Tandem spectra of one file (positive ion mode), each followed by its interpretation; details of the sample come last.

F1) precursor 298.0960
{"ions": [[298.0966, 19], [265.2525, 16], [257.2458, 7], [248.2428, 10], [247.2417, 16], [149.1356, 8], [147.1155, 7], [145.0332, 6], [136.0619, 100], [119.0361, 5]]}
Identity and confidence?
Ion C11H16N5O3S+, likely [M+H]+ of C11H15N5O3S; structure open. tR 109 s.
Peak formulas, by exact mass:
  136.0619: C5H6N5+
  298.0966: C11H16N5O3S+ (precursor)
Ranked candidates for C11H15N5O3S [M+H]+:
  5'-methylthioadenosine, CSCC1OC(n2cnc3c(N)ncnc32)C(O)C1O, p=0.30
  something else, p=0.70

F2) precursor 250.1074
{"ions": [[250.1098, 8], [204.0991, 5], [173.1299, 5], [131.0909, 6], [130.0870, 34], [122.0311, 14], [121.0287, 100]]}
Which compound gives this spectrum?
Ion C13H16NO4+, likely [M+H]+ of C13H15NO4; structure open. tR 226 s.
Peak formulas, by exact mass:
  121.0287: C7H5O2+
  130.0870: C6H12NO2+
  250.1098: C13H16NO4+ (precursor)
Ranked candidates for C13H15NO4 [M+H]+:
  1-(4-hydroxybenzoyl)piperidine-2-carboxylic acid, O=C(O)C1CCCCN1C(=O)c1ccc(O)cc1, p=0.12
  1-(4-hydroxybenzoyl)-2-methylpyrrolidine-2-carboxylic acid, CC1(C(=O)O)CCCN1C(=O)c1ccc(O)cc1, p=0.05
  something else, p=0.83

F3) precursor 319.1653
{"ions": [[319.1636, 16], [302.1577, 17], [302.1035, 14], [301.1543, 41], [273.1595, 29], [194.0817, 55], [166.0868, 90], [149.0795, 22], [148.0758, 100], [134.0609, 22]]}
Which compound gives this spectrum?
Ion C17H23N2O4+, likely [M+H]+ of C17H22N2O4; structure open. tR 247 s.
Peak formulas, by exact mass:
  134.0609: C8H8NO+
  148.0758: C9H10NO+
  166.0868: C9H12NO2+
  194.0817: C10H12NO3+
  273.1595: C16H21N2O2+ (CH2O2 lost)
  301.1543: C17H21N2O3+ (H2O lost)
  319.1636: C17H23N2O4+ (precursor)

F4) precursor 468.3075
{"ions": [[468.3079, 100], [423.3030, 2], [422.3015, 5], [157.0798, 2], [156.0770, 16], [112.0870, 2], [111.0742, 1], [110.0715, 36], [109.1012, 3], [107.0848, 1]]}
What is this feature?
Ion C24H42N3O6+, likely [M+H]+ of C24H41N3O6; structure open. Class: Carboxylic acids and derivatives. tR 255 s.
Peak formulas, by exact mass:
  109.1012: C8H13+
  110.0715: C5H8N3+
  112.0870: C5H10N3+
  156.0770: C6H10N3O2+
  422.3015: C23H40N3O4+ (CH2O2 lost)
  468.3079: C24H42N3O6+ (precursor)

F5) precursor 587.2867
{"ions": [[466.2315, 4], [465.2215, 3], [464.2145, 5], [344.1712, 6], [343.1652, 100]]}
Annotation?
Ion C33H39N4O6+, likely [M+H]+ of C33H38N4O6; structure open. Class: Tetrapyrroles and derivatives. tR 263 s.
Peak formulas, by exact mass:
  343.1652: C19H23N2O4+
Ranked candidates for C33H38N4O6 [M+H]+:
  C=CC1=C(C)C(Cc2[nH]c(C=C3N=C(CC4NC(=O)C(C)=C4C=C)C(C)=C3CCC(=O)O)c(CCC(=O)O)c2C)NC1=O (in silico), p=0.13
  something else, p=0.87

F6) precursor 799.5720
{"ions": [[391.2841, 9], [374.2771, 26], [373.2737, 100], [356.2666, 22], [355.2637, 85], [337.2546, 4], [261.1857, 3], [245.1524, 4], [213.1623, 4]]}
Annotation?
The ion is C48H79O9+. This ion alone may not settle the call. tR 281 s.
Peak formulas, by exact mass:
  355.2637: C24H35O2+
  373.2737: C24H37O3+
  391.2841: C24H39O4+

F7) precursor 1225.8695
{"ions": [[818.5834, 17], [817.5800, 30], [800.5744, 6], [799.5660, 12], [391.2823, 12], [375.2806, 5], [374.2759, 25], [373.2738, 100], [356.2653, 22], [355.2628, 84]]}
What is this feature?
Unknown. tR 282 s.

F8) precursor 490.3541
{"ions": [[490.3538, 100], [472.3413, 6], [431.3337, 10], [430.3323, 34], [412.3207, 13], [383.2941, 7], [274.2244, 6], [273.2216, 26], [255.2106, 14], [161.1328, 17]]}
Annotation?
Ion C29H48NO5+, likely [M+H]+ of C29H47NO5; structure open. Class: Steroids and steroid derivatives. tR 285 s.
Peak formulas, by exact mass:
  161.1328: C12H17+
  255.2106: C19H27+
  273.2216: C19H29O+
  383.2941: C26H39O2+
  412.3207: C27H42NO2+ (C2H6O3 lost)
  430.3323: C27H44NO3+ (C2H4O2 lost)
  472.3413: C29H46NO4+ (H2O lost)
  490.3538: C29H48NO5+ (precursor)
Ranked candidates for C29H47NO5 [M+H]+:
  CC(=O)OC1CC(CO)CNC12OC1CC3C4CCC5CC(O)CCC5(C)C4CCC3(C)C1C2C (in silico), p=0.15
  CC(=O)OC1CCC2(C)C(CCC3C2CCC2(C)C3CC3OC4(NCC(CO)CC4O)C(C)C32)C1 (in silico), p=0.03
  something else, p=0.82

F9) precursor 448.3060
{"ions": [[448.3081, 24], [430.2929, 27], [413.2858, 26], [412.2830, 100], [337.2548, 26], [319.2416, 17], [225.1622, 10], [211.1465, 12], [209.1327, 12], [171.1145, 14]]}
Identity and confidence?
The ion is C26H42NO5+. Class: Steroids and steroid derivatives. tR 289 s.
Peak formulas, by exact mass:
  209.1327: C16H17+
  319.2416: C24H31+
  412.2830: C26H38NO3+ (2 H2O lost)
  430.2929: C26H40NO4+ (H2O lost)
  448.3081: C26H42NO5+ (precursor)

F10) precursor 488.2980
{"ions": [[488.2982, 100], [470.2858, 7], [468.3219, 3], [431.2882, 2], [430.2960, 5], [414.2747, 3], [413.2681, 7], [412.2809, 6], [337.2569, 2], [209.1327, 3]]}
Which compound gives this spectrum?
The ion is C26H43NNaO6+. Class: Steroids and steroid derivatives. tR 289 s.
Peak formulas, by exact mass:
  209.1327: C16H17+
  337.2569: C17H37O6+
  412.2809: C24H39NNaO3+ (C2H4O3 lost)
  430.2960: C26H40NO4+ (H3NaO2 lost)
  470.2858: C26H41NNaO5+ (H2O lost)
  488.2982: C26H43NNaO6+ (precursor)

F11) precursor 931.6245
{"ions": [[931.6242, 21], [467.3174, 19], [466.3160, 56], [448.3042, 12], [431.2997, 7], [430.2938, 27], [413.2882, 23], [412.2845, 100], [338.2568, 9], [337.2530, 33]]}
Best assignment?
The ion is C52H87N2O12+. Class: Steroids and steroid derivatives. tR 290 s.
Peak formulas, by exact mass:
  337.2530: C24H33O+
  412.2845: C26H38NO3+
  430.2938: C26H40NO4+
  448.3042: C26H42NO5+
  466.3160: C26H44NO6+
  931.6242: C52H87N2O12+ (precursor)

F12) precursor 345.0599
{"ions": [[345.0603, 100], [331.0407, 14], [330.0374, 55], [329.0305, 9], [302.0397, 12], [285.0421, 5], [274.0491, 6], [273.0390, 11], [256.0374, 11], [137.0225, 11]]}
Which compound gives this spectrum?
Ion C17H13O8+, likely [M+H]+ of C17H12O8; structure open. Class: Flavonoids. tR 297 s.
Peak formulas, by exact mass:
  137.0225: C7H5O3+
  256.0374: C14H8O5+•
  273.0390: C14H9O6+ (C3H4O2 lost)
  329.0305: C16H9O8+ (CH4 lost)
  330.0374: C16H10O8+•
  345.0603: C17H13O8+ (precursor)
Ranked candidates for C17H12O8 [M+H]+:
  5,3',4'-Trihydroxy-3-methoxy-6,7-methylenedioxyflavone, COc1c(-c2ccc(O)c(O)c2)oc2cc3c(c(O)c2c1=O)OCO3, p=0.48
  Wharangin, COc1c(-c2ccc(O)c(O)c2)oc2c3c(cc(O)c2c1=O)OCO3, p=0.06
  something else, p=0.46

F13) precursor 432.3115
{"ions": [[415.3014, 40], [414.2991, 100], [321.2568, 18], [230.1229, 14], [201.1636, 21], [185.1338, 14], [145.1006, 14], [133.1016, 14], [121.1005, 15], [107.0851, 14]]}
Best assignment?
The ion is C26H42NO4+. May be an in-source fragment. tR 316 s.
Peak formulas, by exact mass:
  107.0851: C8H11+
  121.1005: C9H13+
  133.1016: C10H13+
  145.1006: C11H13+
  201.1636: C15H21+
  321.2568: C24H33+
  414.2991: C26H40NO3+ (H2O lost)

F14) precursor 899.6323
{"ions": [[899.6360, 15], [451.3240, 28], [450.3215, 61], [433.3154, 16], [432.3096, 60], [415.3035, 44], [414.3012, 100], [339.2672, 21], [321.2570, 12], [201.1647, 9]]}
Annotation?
The ion is C52H87N2O10+. Class: Steroids and steroid derivatives. tR 316 s.
Peak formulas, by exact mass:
  201.1647: C15H21+
  321.2570: C24H33+
  339.2672: C24H35O+
  414.3012: C26H40NO3+
  432.3096: C26H42NO4+
  450.3215: C26H44NO5+
  899.6360: C52H87N2O10+ (precursor)

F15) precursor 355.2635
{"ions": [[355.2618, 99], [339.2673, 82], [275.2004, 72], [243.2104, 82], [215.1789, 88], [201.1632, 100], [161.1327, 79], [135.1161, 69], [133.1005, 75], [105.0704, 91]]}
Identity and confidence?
The ion is C24H35O2+. Class: Steroids and steroid derivatives. May be an in-source fragment. tR 334 s.
Peak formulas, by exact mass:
  105.0704: C8H9+
  133.1005: C10H13+
  135.1161: C10H15+
  161.1327: C12H17+
  201.1632: C15H21+
  215.1789: C16H23+
  243.2104: C18H27+
  275.2004: C18H27O2+ (C6H8 lost)
  355.2618: C24H35O2+ (precursor)

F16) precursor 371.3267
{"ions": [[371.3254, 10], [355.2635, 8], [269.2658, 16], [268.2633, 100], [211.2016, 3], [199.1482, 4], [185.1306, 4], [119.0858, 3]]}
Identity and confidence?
The ion is C21H43N2O3+. tR 344 s.
Peak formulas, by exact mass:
  268.2633: C17H34NO+
  371.3254: C21H43N2O3+ (precursor)

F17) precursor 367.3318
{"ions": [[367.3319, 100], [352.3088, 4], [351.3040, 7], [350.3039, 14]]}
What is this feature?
The ion is C22H43N2O2+. tR 348 s.
Peak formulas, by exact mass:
  350.3039: C22H40NO2+ (NH3 lost)
  367.3319: C22H43N2O2+ (precursor)

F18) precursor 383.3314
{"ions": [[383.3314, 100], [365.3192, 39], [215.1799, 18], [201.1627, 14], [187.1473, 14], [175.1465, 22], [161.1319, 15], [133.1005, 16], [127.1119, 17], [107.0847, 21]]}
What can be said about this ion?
The ion is C27H43O+. Class: Steroids and steroid derivatives. tR 358 s.
Peak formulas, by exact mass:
  107.0847: C8H11+
  127.1119: C8H15O+
  133.1005: C10H13+
  161.1319: C12H17+
  187.1473: C14H19+
  201.1627: C15H21+
  215.1799: C16H23+
  365.3192: C27H41+ (H2O lost)
  383.3314: C27H43O+ (precursor)

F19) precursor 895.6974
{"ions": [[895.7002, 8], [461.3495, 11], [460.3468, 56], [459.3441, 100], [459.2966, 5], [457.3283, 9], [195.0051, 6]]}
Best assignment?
The ion is C54H96NaO8+. Class: Steroids and steroid derivatives. tR 359 s.
Peak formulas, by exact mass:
  459.2966: C24H43O8+
  895.7002: C54H96NaO8+ (precursor)

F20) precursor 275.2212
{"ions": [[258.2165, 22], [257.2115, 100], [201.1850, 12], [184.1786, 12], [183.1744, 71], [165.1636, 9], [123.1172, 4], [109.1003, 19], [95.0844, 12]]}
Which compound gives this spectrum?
The ion is C15H31O4+. Class: Glycerolipids. tR 400 s.
Peak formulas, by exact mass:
  109.1003: C8H13+
  123.1172: C9H15+
  165.1636: C12H21+
  183.1744: C12H23O+ (C3H8O3 lost)
  201.1850: C12H25O2+ (C3H6O2 lost)
  257.2115: C15H29O3+ (H2O lost)

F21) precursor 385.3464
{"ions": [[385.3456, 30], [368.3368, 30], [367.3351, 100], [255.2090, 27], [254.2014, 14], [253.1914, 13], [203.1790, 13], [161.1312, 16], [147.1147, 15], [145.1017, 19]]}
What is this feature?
The ion is C27H45O+. Class: Steroids and steroid derivatives. tR 463 s.
Peak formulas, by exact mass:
  145.1017: C11H13+
  203.1790: C15H23+
  254.2014: C19H26+•
  367.3351: C27H43+ (H2O lost)
  385.3456: C27H45O+ (precursor)
Ranked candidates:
  CC(C)CCCC(C)C1CCC2C3CC4OC45CC(O)CCC5(C)C3CCC12C as [M+H-H2O]+, p=0.06
  5beta-cholestane-3alpha,7alpha,12alpha-triol, CC(C)CCCC(C)C1CCC2C3C(O)CC4CC(O)CCC4(C)C3CC(O)C12C as [M+H-2H2O]+, p=0.05
  something else, p=0.89

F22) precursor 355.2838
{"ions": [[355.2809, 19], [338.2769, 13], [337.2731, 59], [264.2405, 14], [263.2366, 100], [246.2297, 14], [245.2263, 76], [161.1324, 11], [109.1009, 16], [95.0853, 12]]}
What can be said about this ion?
The ion is C21H39O4+. Class: Fatty Acyls. tR 518 s.
Peak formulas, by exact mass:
  95.0853: C7H11+
  109.1009: C8H13+
  161.1324: C12H17+
  245.2263: C18H29+
  263.2366: C18H31O+ (C3H8O3 lost)
  337.2731: C21H37O3+ (H2O lost)
  355.2809: C21H39O4+ (precursor)

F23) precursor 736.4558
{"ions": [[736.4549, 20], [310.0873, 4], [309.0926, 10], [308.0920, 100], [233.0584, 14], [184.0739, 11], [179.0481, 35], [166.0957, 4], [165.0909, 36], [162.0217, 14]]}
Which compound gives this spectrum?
The ion is C39H66N3O8S+. tR 574 s.
Peak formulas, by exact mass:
  162.0217: C5H8NO3S+
  165.0909: C10H13O2+
  184.0739: C4H14N3O3S+
  736.4549: C39H66N3O8S+ (precursor)

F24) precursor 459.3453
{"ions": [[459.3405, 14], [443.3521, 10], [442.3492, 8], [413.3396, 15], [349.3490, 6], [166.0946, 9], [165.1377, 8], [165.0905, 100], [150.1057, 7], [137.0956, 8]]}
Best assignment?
The ion is C29H47O4+. Class: Prenol lipids. tR 616 s.
Peak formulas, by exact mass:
  137.0956: C9H13O+
  165.0905: C10H13O2+
  413.3396: C28H45O2+ (CH2O2 lost)

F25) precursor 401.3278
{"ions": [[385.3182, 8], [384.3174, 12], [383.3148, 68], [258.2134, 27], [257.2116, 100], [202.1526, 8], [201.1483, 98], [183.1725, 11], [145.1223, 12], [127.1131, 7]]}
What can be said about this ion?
Ion C23H45O5+, likely [M+H]+ of C23H44O5; structure open. Class: Glycerolipids. tR 645 s.
Peak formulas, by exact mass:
  145.1223: C8H17O2+
  201.1483: C11H21O3+
  257.2116: C15H29O3+
  383.3148: C23H43O4+ (H2O lost)

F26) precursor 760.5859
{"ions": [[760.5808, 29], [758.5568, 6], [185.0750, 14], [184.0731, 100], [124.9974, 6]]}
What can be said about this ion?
Ion C42H83NO8P+, likely [M+H]+ of C42H82NO8P; structure open. Class: Glycerophospholipids. tR 650 s.
Peak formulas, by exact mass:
  184.0731: C5H15NO4P+
  760.5808: C42H83NO8P+ (precursor)

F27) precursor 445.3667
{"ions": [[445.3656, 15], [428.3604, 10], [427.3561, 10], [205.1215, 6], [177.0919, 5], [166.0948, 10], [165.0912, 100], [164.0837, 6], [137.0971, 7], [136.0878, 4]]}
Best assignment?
The ion is C29H49O3+. Class: Prenol lipids. tR 653 s.
Peak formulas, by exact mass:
  165.0912: C10H13O2+
  177.0919: C11H13O2+
  205.1215: C13H17O2+
  427.3561: C29H47O2+ (H2O lost)
  445.3656: C29H49O3+ (precursor)

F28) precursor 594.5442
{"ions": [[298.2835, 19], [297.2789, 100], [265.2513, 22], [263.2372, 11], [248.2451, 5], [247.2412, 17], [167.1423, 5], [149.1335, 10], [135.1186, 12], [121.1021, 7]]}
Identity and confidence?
Ion C37H72NO4+, likely [M+NH4]+ of C37H68O4; structure open. tR 675 s.
Peak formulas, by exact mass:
  121.1021: C9H13+
  167.1423: C11H19O+
  247.2412: C18H31+
  263.2372: C18H31O+
  265.2513: C18H33O+
  297.2789: C19H37O2+
Ranked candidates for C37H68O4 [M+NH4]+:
  methyl (Z,12R)-12-[(Z)-octadec-9-enoyl]oxyoctadec-9-enoate, CCCCCCCCC=CCCCCCCCC(=O)OC(CC=CCCCCCCCC(=O)OC)CCCCCC, p=0.25
  9-[(9Z,12Z)-octadeca-9,12-dienoyl]oxynonadecanoic acid, CCCCCC=CCC=CCCCCCCCC(=O)OC(CCCCCCCCCC)CCCCCCCC(=O)O, p=0.08
  something else, p=0.67

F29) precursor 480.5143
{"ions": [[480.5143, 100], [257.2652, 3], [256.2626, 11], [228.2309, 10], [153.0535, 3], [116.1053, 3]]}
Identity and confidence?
The ion is C32H66NO+. Class: Fatty Acyls. tR 678 s.
Peak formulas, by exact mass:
  228.2309: C14H30NO+
  256.2626: C16H34NO+
  480.5143: C32H66NO+ (precursor)

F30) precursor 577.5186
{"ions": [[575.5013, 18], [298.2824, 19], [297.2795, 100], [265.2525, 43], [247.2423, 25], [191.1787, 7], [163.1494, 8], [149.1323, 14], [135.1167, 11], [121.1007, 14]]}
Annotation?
The ion is C37H69O4+. Class: Fatty Acyls. tR 678 s.
Peak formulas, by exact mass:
  121.1007: C9H13+
  135.1167: C10H15+
  149.1323: C11H17+
  191.1787: C14H23+
  247.2423: C18H31+
  265.2525: C18H33O+
  297.2795: C19H37O2+

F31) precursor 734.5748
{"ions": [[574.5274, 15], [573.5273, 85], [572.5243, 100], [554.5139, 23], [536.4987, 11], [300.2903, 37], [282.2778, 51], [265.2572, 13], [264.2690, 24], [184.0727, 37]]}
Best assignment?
Ion C40H80NO10+; neutral C40H79NO10, RDBE 2; structure open. tR 684 s.
Peak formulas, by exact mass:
  184.0727: C9H12O4+•
  264.2690: C18H34N+
  282.2778: C18H36NO+
  300.2903: C18H38NO2+
  554.5139: C34H68NO4+
  572.5243: C34H70NO5+
  573.5273: C38H69O3+

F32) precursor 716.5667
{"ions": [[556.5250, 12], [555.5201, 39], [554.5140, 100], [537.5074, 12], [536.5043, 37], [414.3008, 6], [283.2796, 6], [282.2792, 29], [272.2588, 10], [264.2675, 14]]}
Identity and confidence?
The ion is C40H78NO9+. tR 699 s.
Peak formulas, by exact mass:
  264.2675: C18H34N+
  272.2588: C16H34NO2+
  282.2792: C18H36NO+
  536.5043: C34H66NO3+
  554.5140: C34H68NO4+

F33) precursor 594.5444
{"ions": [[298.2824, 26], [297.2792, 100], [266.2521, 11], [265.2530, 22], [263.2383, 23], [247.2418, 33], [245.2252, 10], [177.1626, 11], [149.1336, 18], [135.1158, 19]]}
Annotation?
Ion C37H72NO4+, likely [M+NH4]+ of C37H68O4; structure open. tR 706 s.
Peak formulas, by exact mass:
  135.1158: C10H15+
  245.2252: C18H29+
  247.2418: C18H31+
  263.2383: C18H31O+
  265.2530: C18H33O+
  297.2792: C19H37O2+
Ranked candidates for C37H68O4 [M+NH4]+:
  methyl (Z,12R)-12-[(Z)-octadec-9-enoyl]oxyoctadec-9-enoate, CCCCCCCCC=CCCCCCCCC(=O)OC(CC=CCCCCCCCC(=O)OC)CCCCCC, p=0.25
  9-[(9Z,12Z)-octadeca-9,12-dienoyl]oxynonadecanoic acid, CCCCCC=CCC=CCCCCCCCC(=O)OC(CCCCCCCCCC)CCCCCCCC(=O)O, p=0.08
  something else, p=0.67

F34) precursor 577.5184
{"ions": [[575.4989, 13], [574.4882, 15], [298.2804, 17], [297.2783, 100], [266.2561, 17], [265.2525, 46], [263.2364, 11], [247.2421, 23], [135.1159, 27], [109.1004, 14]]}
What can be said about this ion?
The ion is C37H69O4+. Class: Fatty Acyls. tR 708 s.
Peak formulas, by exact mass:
  109.1004: C8H13+
  135.1159: C10H15+
  247.2421: C18H31+
  263.2364: C18H31O+
  265.2525: C18H33O+
  297.2783: C19H37O2+

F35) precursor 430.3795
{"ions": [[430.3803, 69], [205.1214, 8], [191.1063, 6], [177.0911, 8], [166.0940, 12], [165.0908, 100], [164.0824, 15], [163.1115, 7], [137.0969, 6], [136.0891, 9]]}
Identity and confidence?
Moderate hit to alpha-Tocopherol, Cc1c(C)c2c(c(C)c1O)CCC(C)(CCCC(C)CCCC(C)CCCC(C)C)O2; C29H50O2 as [M]+. The formula is firmer than the structure. Chain, branch and double-bond positions are not determined. Compound class: Prenol lipids. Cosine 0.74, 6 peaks. tR 785 s.
Peak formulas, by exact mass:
  163.1115: C11H15O+
  165.0908: C10H13O2+
  205.1214: C13H17O2+
  430.3803: C29H50O2+ (precursor)

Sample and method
Species: Homo sapiens
MS platform: maXis
Study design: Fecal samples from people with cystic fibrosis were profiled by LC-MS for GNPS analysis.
Run details: clinical group: cystic fibrosis; material: feces
Project: CF Fecal study
Keywords: cystic fibrosis, fecal
MassIVE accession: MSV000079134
